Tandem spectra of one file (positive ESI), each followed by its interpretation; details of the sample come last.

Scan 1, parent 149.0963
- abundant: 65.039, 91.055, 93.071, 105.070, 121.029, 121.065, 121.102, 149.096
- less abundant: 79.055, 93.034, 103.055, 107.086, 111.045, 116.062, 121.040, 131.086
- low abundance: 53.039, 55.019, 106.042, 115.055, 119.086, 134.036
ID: The ion is C10H13O+. Confidence 1.00. Energy setting: 27.5.
Assigned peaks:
- m/z 149.096 precursor
- m/z 131.086 C10H11+ (loss of H2O)
- m/z 121.102 C9H13+ (loss of CO)
- m/z 121.065 C8H9O+ (loss of C2H4)
- m/z 119.086 C9H11+ (loss of CH2O)
- m/z 116.062 C9H8+•
- m/z 115.055 C9H7+ (loss of CH6O)
- m/z 107.086 C8H11+ (loss of C2H2O)
- m/z 106.042 C7H6O+•
- m/z 105.070 C8H9+ (loss of C2H4O)
- m/z 103.055 C8H7+ (loss of C2H6O)
- m/z 93.071 C7H9+ (loss of C3H4O)
- m/z 93.034 C6H5O+ (loss of C4H8)
- m/z 91.055 C7H7+ (loss of C3H6O)
- m/z 79.055 C6H7+ (loss of C4H6O)
- m/z 65.039 C5H5+ (loss of C5H8O)
- m/z 55.019 C3H3O+ (loss of C7H10)
- m/z 53.039 C4H5+ (loss of C6H8O)

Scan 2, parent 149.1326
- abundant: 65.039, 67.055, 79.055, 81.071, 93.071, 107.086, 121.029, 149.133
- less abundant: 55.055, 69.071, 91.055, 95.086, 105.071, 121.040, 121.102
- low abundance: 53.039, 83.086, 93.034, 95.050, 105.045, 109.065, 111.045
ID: The ion is C11H17+. Confidence 1.00. Energy setting: 27.5.
Assigned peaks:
- m/z 149.133 precursor
- m/z 121.102 C9H13+ (loss of C2H4)
- m/z 107.086 C8H11+ (loss of C3H6)
- m/z 105.071 C8H9+ (loss of C3H8)
- m/z 95.086 C7H11+ (loss of C4H6)
- m/z 93.071 C7H9+ (loss of C4H8)
- m/z 91.055 C7H7+ (loss of C4H10)
- m/z 83.086 C6H11+ (loss of C5H6)
- m/z 81.071 C6H9+ (loss of C5H8)
- m/z 79.055 C6H7+ (loss of C5H10)
- m/z 69.071 C5H9+ (loss of C6H8)
- m/z 67.055 C5H7+ (loss of C6H10)
- m/z 65.039 C5H5+ (loss of C6H12)
- m/z 55.055 C4H7+ (loss of C7H10)
- m/z 53.039 C4H5+ (loss of C7H12)

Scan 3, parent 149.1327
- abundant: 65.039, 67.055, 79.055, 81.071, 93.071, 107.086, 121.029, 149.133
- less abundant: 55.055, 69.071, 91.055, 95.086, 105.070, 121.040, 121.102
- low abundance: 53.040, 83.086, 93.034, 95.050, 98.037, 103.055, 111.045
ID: The ion is C11H17+. Confidence 1.00. Energy setting: 27.5.
Assigned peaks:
- m/z 149.133 precursor
- m/z 121.102 C9H13+ (loss of C2H4)
- m/z 107.086 C8H11+ (loss of C3H6)
- m/z 105.070 C8H9+ (loss of C3H8)
- m/z 95.086 C7H11+ (loss of C4H6)
- m/z 93.071 C7H9+ (loss of C4H8)
- m/z 91.055 C7H7+ (loss of C4H10)
- m/z 83.086 C6H11+ (loss of C5H6)
- m/z 81.071 C6H9+ (loss of C5H8)
- m/z 79.055 C6H7+ (loss of C5H10)
- m/z 69.071 C5H9+ (loss of C6H8)
- m/z 67.055 C5H7+ (loss of C6H10)
- m/z 65.039 C5H5+ (loss of C6H12)
- m/z 55.055 C4H7+ (loss of C7H10)
- m/z 53.040 C4H5+ (loss of C7H12)

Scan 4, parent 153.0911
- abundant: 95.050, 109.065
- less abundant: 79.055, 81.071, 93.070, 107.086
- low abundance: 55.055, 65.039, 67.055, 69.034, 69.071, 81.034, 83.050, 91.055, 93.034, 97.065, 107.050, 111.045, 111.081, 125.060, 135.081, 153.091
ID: The ion is C9H13O2+. Confidence 1.00. Energy setting: 27.5.
Assigned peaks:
- m/z 153.091 precursor
- m/z 135.081 C9H11O+ (loss of H2O)
- m/z 125.060 C7H9O2+ (loss of C2H4)
- m/z 111.081 C7H11O+ (loss of C2H2O)
- m/z 111.045 C6H7O2+ (loss of C3H6)
- m/z 109.065 C7H9O+ (loss of C2H4O)
- m/z 107.086 C8H11+ (loss of CH2O2)
- m/z 95.050 C6H7O+ (loss of C3H6O)
- m/z 93.070 C7H9+ (loss of C2H4O2)
- m/z 91.055 C7H7+ (loss of C2H6O2)
- m/z 83.050 C5H7O+ (loss of C4H6O)
- m/z 81.071 C6H9+ (loss of C3H4O2)
- m/z 79.055 C6H7+ (loss of C3H6O2)
- m/z 67.055 C5H7+ (loss of C4H6O2)
- m/z 65.039 C5H5+ (loss of C4H8O2)
- m/z 55.055 C4H7+ (loss of C5H6O2)

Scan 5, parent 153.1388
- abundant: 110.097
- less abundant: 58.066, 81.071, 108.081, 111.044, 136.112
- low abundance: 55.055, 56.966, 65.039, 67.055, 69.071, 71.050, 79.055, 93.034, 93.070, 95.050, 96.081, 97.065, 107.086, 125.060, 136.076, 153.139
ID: The ion is C9H17N2+. Confidence 1.00. Energy setting: 27.5.
Assigned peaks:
- m/z 153.139 precursor
- m/z 136.112 C9H14N+ (loss of NH3)
- m/z 110.097 C7H12N+ (loss of C2H5N)
- m/z 108.081 C7H10N+ (loss of C2H7N)
- m/z 107.086 C8H11+ (loss of CH6N2)
- m/z 96.081 C6H10N+ (loss of C3H7N)
- m/z 93.070 C7H9+ (loss of C2H8N2)
- m/z 81.071 C6H9+ (loss of C3H8N2)
- m/z 79.055 C6H7+ (loss of C3H10N2)
- m/z 67.055 C5H7+ (loss of C4H10N2)
- m/z 65.039 C5H5+ (loss of C4H12N2)
- m/z 58.066 C3H8N+ (loss of C6H9N)
- m/z 55.055 C4H7+ (loss of C5H10N2)

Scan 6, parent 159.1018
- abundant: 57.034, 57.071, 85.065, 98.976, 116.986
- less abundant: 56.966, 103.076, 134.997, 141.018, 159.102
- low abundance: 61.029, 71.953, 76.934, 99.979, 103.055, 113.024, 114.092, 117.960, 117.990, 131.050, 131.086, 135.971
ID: The ion is C8H15O3+. Confidence 1.00. Energy setting: 27.5.
Assigned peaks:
- m/z 159.102 precursor
- m/z 103.076 C5H11O2+ (loss of C3H4O)
- m/z 85.065 C5H9O+ (loss of C3H6O2)
- m/z 61.029 C2H5O2+ (loss of C6H10O)
- m/z 57.071 C4H9+
- m/z 57.034 C3H5O+
Chance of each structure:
- 3-oxopropyl 3-methylbutanoate, CC(C)CC(=O)OCCC=O as [M+H]+: 0.07
- pentanoic acid 2,3-dihydroxy-propyl ester, CCCCC(=O)OCC(O)CO as [M+H-H2O]+: 0.04
- 1,3-dihydroxypropan-2-yl 3-methylbutanoate, CC(C)CC(=O)OC(CO)CO as [M+H-H2O]+: 0.03
- none of these: 0.86

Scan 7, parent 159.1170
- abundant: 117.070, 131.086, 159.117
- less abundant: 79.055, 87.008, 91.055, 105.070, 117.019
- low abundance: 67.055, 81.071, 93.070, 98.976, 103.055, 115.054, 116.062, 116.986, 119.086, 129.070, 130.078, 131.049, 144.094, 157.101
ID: The ion is C12H15+. Confidence 1.00. Energy setting: 27.5.
Assigned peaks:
- m/z 159.117 precursor
- m/z 131.086 C10H11+ (loss of C2H4)
- m/z 129.070 C10H9+ (loss of C2H6)
- m/z 117.070 C9H9+ (loss of C3H6)
- m/z 115.054 C9H7+ (loss of C3H8)
- m/z 105.070 C8H9+ (loss of C4H6)
- m/z 103.055 C8H7+ (loss of C4H8)
- m/z 91.055 C7H7+ (loss of C5H8)
- m/z 81.071 C6H9+ (loss of C6H6)
- m/z 79.055 C6H7+ (loss of C6H8)
- m/z 67.055 C5H7+ (loss of C7H8)

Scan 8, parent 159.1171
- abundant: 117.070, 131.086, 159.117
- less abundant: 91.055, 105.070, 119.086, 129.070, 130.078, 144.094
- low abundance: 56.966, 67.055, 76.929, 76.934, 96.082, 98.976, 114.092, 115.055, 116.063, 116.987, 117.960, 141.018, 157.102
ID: The ion is C12H15+. Confidence 0.99. Energy setting: 27.5.
Assigned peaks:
- m/z 159.117 precursor
- m/z 144.094 C11H12+•
- m/z 131.086 C10H11+ (loss of C2H4)
- m/z 130.078 C10H10+•
- m/z 129.070 C10H9+ (loss of C2H6)
- m/z 119.086 C9H11+ (loss of C3H4)
- m/z 117.070 C9H9+ (loss of C3H6)
- m/z 115.055 C9H7+ (loss of C3H8)
- m/z 105.070 C8H9+ (loss of C4H6)
- m/z 91.055 C7H7+ (loss of C5H8)
- m/z 67.055 C5H7+ (loss of C7H8)

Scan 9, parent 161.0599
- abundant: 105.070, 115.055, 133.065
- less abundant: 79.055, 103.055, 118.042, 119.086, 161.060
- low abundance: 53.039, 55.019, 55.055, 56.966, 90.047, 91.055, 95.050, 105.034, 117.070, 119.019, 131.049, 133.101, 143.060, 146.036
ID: The ion is C10H9O2+. Confidence 1.00. Energy setting: 27.5.
Assigned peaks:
- m/z 161.060 precursor
- m/z 133.065 C9H9O+ (loss of CO)
- m/z 131.049 C9H7O+ (loss of CH2O)
- m/z 118.042 C8H6O+•
- m/z 115.055 C9H7+ (loss of CH2O2)
- m/z 105.070 C8H9+ (loss of C2O2)
- m/z 103.055 C8H7+ (loss of C2H2O2)
- m/z 91.055 C7H7+ (loss of C3H2O2)
- m/z 79.055 C6H7+ (loss of C4H2O2)
- m/z 55.019 C3H3O+

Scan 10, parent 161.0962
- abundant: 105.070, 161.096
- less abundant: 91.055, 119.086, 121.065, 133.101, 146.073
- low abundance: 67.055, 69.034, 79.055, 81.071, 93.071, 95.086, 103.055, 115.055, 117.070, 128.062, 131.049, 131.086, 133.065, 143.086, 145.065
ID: The ion is C11H13O+. Confidence 1.00. Energy setting: 27.5.
Assigned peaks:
- m/z 161.096 precursor
- m/z 146.073 C10H10O+•
- m/z 145.065 C10H9O+ (loss of CH4)
- m/z 143.086 C11H11+ (loss of H2O)
- m/z 133.101 C10H13+ (loss of CO)
- m/z 133.065 C9H9O+ (loss of C2H4)
- m/z 131.086 C10H11+ (loss of CH2O)
- m/z 131.049 C9H7O+ (loss of C2H6)
- m/z 128.062 C10H8+•
- m/z 121.065 C8H9O+ (loss of C3H4)
- m/z 119.086 C9H11+ (loss of C2H2O)
- m/z 117.070 C9H9+ (loss of C2H4O)
- m/z 105.070 C8H9+ (loss of C3H4O)
- m/z 93.071 C7H9+ (loss of C4H4O)
- m/z 91.055 C7H7+ (loss of C4H6O)
- m/z 81.071 C6H9+ (loss of C5H4O)
- m/z 79.055 C6H7+ (loss of C5H6O)
- m/z 69.034 C4H5O+ (loss of C7H8)
- m/z 67.055 C5H7+ (loss of C6H6O)
Chance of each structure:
- 2,8-dimethyl-3,4-dihydro-2H-chromen-4-ol, Cc1cccc2c1OC(C)CC2O as [M+H-H2O]+: 0.04
- 2,6-dimethyl-2H-chromene, Cc1ccc2c(c1)C=CC(C)O2 as [M+H]+: 0.03
- 2,7-dimethyl-2H-chromene, Cc1ccc2c(c1)OC(C)C=C2 as [M+H]+: 0.03
- Cc1ccc2c(c1)C(O)C(C)CO2 as [M+H-H2O]+ (in silico): 0.03
- none of these: 0.87

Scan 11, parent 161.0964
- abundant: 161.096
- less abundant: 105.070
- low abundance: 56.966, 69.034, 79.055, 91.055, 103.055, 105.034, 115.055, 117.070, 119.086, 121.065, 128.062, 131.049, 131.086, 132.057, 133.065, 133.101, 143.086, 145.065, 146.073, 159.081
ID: The ion is C11H13O+. Confidence 1.00. Energy setting: 27.5.
Assigned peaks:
- m/z 161.096 precursor
- m/z 146.073 C10H10O+•
- m/z 145.065 C10H9O+ (loss of CH4)
- m/z 143.086 C11H11+ (loss of H2O)
- m/z 133.101 C10H13+ (loss of CO)
- m/z 133.065 C9H9O+ (loss of C2H4)
- m/z 131.086 C10H11+ (loss of CH2O)
- m/z 131.049 C9H7O+ (loss of C2H6)
- m/z 128.062 C10H8+•
- m/z 121.065 C8H9O+ (loss of C3H4)
- m/z 119.086 C9H11+ (loss of C2H2O)
- m/z 117.070 C9H9+ (loss of C2H4O)
- m/z 115.055 C9H7+ (loss of C2H6O)
- m/z 105.070 C8H9+ (loss of C3H4O)
- m/z 105.034 C7H5O+ (loss of C4H8)
- m/z 103.055 C8H7+ (loss of C3H6O)
- m/z 91.055 C7H7+ (loss of C4H6O)
- m/z 79.055 C6H7+ (loss of C5H6O)
- m/z 69.034 C4H5O+ (loss of C7H8)

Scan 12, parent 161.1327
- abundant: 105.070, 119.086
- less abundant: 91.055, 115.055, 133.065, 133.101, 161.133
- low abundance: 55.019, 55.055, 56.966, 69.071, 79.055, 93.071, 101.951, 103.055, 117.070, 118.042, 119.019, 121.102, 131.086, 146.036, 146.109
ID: The ion is C12H17+. Confidence 1.00. Energy setting: 27.5.
Assigned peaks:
- m/z 161.133 precursor
- m/z 133.101 C10H13+ (loss of C2H4)
- m/z 121.102 C9H13+ (loss of C3H4)
- m/z 119.086 C9H11+ (loss of C3H6)
- m/z 105.070 C8H9+ (loss of C4H8)
- m/z 103.055 C8H7+ (loss of C4H10)
- m/z 91.055 C7H7+ (loss of C5H10)
- m/z 79.055 C6H7+ (loss of C6H10)
- m/z 55.055 C4H7+
Chance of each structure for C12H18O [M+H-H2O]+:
- 1-ethenyl-2-methyl-5-prop-1-en-2-ylcyclohex-2-en-1-ol, C=CC1(O)CC(C(=C)C)CC=C1C: 0.13
- CC1(C)C2CC=C(C3(O)CC3)C1C2: 0.07
- 3-(6,6-dimethyl-2-bicyclo[3.1.1]hept-2-enyl)prop-2-en-1-ol, CC1(C)C2CC=C(C=CCO)C1C2: 0.04
- 4,7-dimethyl-2,3,4,4a,5,6-hexahydronaphthalen-2-ol, CC1=CC2=CC(O)CC(C)C2CC1: 0.03
- none of these: 0.73

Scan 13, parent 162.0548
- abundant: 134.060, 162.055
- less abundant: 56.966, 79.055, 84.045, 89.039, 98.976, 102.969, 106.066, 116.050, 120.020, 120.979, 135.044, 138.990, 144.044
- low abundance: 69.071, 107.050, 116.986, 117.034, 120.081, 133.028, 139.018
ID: The ion is C9H8NO2+. Confidence 0.93. Energy setting: 27.5.
Assigned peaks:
- m/z 162.055 precursor
- m/z 144.044 C9H6NO+ (loss of H2O)
- m/z 135.044 C8H7O2+ (loss of HCN)
- m/z 134.060 C8H8NO+ (loss of CO)
- m/z 133.028 C8H5O2+ (loss of CH3N)
- m/z 120.020 C7H4O2+•
- m/z 117.034 C8H5O+ (loss of CH3NO)
- m/z 116.050 C8H6N+ (loss of CH2O2)
- m/z 107.050 C7H7O+ (loss of C2HNO)
- m/z 106.066 C7H8N+ (loss of C2O2)
- m/z 89.039 C7H5+ (loss of C2H3NO2)
- m/z 79.055 C6H7+ (loss of C3HNO2)

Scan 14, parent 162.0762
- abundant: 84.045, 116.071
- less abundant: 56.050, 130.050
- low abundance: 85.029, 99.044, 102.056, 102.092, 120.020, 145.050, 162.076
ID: Glutamic acid gamma methyl ester, C6H11NO4, [M+H]+, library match (level 2). SMILES COC(=O)CCC(N)C(=O)O. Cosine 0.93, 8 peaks. Energy setting: 27.5.
Assigned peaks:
- m/z 162.076 precursor
- m/z 145.050 C6H9O4+ (loss of NH3)
- m/z 130.050 C5H8NO3+ (loss of CH4O)
- m/z 116.071 C5H10NO2+ (loss of CH2O2)
- m/z 102.056 C4H8NO2+ from *CCC(N)C(=O)O
- m/z 99.044 C5H7O2+ (loss of CH5NO2)
- m/z 85.029 C4H5O2+ (loss of C2H7NO2)
- m/z 84.045 C4H6NO+ (loss of C2H6O3)
- m/z 56.050 C3H6N+

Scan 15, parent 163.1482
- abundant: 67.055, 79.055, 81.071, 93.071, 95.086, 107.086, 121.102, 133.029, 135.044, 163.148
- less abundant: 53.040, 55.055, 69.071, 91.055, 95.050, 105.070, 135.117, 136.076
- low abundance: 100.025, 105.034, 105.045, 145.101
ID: The ion is C12H19+. Confidence 1.00. Energy setting: 27.5.
Assigned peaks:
- m/z 163.148 precursor
- m/z 135.117 C10H15+ (loss of C2H4)
- m/z 121.102 C9H13+ (loss of C3H6)
- m/z 107.086 C8H11+ (loss of C4H8)
- m/z 105.070 C8H9+ (loss of C4H10)
- m/z 95.086 C7H11+ (loss of C5H8)
- m/z 93.071 C7H9+ (loss of C5H10)
- m/z 91.055 C7H7+ (loss of C5H12)
- m/z 81.071 C6H9+ (loss of C6H10)
- m/z 79.055 C6H7+ (loss of C6H12)
- m/z 69.071 C5H9+ (loss of C7H10)
- m/z 67.055 C5H7+ (loss of C7H12)
- m/z 55.055 C4H7+
- m/z 53.040 C4H5+

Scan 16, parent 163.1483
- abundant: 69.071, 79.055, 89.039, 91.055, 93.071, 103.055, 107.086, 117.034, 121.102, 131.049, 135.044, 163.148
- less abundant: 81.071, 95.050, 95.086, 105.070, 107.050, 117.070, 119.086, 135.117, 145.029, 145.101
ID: The ion is C12H19+. Confidence 1.00. Energy setting: 27.5.
Assigned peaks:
- m/z 163.148 precursor
- m/z 135.117 C10H15+ (loss of C2H4)
- m/z 121.102 C9H13+ (loss of C3H6)
- m/z 119.086 C9H11+ (loss of C3H8)
- m/z 107.086 C8H11+ (loss of C4H8)
- m/z 105.070 C8H9+ (loss of C4H10)
- m/z 95.086 C7H11+ (loss of C5H8)
- m/z 93.071 C7H9+ (loss of C5H10)
- m/z 91.055 C7H7+ (loss of C5H12)
- m/z 81.071 C6H9+ (loss of C6H10)
- m/z 79.055 C6H7+ (loss of C6H12)
- m/z 69.071 C5H9+ (loss of C7H10)

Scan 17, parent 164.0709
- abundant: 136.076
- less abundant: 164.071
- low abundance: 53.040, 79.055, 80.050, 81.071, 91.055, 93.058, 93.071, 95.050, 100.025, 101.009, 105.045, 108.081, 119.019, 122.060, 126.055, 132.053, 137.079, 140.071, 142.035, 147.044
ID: The ion is C9H10NO2+. Confidence 1.00. Energy setting: 27.5.
Assigned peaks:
- m/z 164.071 precursor
- m/z 136.076 C8H10NO+ (loss of CO)
- m/z 108.081 C7H10N+ (loss of C2O2)
- m/z 93.071 C7H9+ (loss of C2HNO2)
- m/z 91.055 C7H7+ (loss of C2H3NO2)

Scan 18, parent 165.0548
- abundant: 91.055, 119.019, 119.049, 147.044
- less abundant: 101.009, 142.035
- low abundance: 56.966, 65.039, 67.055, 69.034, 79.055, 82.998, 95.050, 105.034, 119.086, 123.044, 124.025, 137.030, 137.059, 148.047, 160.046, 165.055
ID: The ion is C9H9O3+. Class: Cinnamic acids and derivatives. Confidence 1.00. Energy setting: 27.5.
Assigned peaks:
- m/z 165.055 precursor
- m/z 147.044 C9H7O2+ (loss of H2O)
- m/z 119.049 C8H7O+ (loss of CH2O2)
- m/z 105.034 C7H5O+ (loss of C2H4O2)
- m/z 91.055 C7H7+ (loss of C2H2O3)

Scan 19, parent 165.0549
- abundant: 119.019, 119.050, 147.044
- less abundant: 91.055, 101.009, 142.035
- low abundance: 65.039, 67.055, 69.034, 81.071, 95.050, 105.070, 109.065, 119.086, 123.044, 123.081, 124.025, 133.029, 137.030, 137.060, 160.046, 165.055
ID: The ion is C9H9O3+. Class: Cinnamic acids and derivatives. Confidence 1.00. Energy setting: 27.5.
Assigned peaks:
- m/z 165.055 precursor
- m/z 147.044 C9H7O2+ (loss of H2O)
- m/z 119.050 C8H7O+ (loss of CH2O2)
- m/z 91.055 C7H7+ (loss of C2H2O3)

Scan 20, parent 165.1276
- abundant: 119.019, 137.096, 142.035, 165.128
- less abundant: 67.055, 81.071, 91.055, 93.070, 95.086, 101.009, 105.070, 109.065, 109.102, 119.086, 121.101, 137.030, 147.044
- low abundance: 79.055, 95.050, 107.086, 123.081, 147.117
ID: The ion is C11H17O+. Confidence 1.00. Energy setting: 27.5.
Assigned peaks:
- m/z 165.128 precursor
- m/z 147.117 C11H15+ (loss of H2O)
- m/z 137.096 C9H13O+ (loss of C2H4)
- m/z 123.081 C8H11O+ (loss of C3H6)
- m/z 121.101 C9H13+ (loss of C2H4O)
- m/z 119.086 C9H11+ (loss of C2H6O)
- m/z 109.102 C8H13+ (loss of C3H4O)
- m/z 109.065 C7H9O+ (loss of C4H8)
- m/z 107.086 C8H11+ (loss of C3H6O)
- m/z 105.070 C8H9+ (loss of C3H8O)
- m/z 95.086 C7H11+ (loss of C4H6O)
- m/z 95.050 C6H7O+ (loss of C5H10)
- m/z 93.070 C7H9+ (loss of C4H8O)
- m/z 91.055 C7H7+ (loss of C4H10O)
- m/z 81.071 C6H9+ (loss of C5H8O)
- m/z 79.055 C6H7+ (loss of C5H10O)
- m/z 67.055 C5H7+ (loss of C6H10O)

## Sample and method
Organism listed for the study: Juncus setchuensis
MS platform: Q Exactive
Data set: Reference metabolome of Juncus setchuensis, several tissues, redundant spectra removed
